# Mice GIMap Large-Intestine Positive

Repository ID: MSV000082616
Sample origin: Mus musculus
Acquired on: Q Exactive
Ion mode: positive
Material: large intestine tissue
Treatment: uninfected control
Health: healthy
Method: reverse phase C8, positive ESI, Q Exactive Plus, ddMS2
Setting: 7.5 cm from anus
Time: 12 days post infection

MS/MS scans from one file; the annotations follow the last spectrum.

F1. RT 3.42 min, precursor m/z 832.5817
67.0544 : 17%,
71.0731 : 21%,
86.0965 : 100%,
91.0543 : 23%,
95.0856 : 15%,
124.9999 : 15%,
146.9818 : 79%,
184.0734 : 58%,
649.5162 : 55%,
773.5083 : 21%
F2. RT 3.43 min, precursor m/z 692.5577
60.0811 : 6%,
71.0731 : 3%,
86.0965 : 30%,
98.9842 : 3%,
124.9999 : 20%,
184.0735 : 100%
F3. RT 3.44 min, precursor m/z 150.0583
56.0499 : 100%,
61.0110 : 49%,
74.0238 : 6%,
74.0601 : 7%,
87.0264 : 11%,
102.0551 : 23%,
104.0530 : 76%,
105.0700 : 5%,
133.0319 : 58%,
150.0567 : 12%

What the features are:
F1 (832.5817): Tentative composition C46H84NNaO8P+.
Peaks: 67.0544 C5H7+; 86.0965 C5H12N+; 91.0543 C7H7+; 95.0856 C7H11+; 146.9818 C2H5NaO4P+; 773.5083 C43H75NaO8P+ loss of C3H9N
F2 (692.5577): Level 3: PC O-30:0 | C38H78NO7P | [M+H]+.
Peaks: 60.0811 C3H10N+; 86.0965 C5H12N+; 124.9999 C2H6O4P+; 184.0735 C5H15NO4P+
F3 (150.0583): Neutral formula C5H11NO2S ([M+H]+); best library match Methionine, SMILES CSCCC(N)C(=O)O. Compound class: Carboxylic acids and derivatives.
Peaks: 56.0499 C3H6N+ loss of C2H6O2S; 61.0110 C2H5S+ loss of C3H7NO2; 74.0238 C2H4NO2+ loss of C3H8S; 74.0601 C3H8NO+ loss of C2H4OS; 87.0264 C4H7S+ loss of CH5NO2; 102.0551 C4H8NO2+ loss of CH4S; 104.0530 C4H10NS+ loss of CH2O2; 133.0319 C5H9O2S+ loss of NH3; 150.0567 precursor
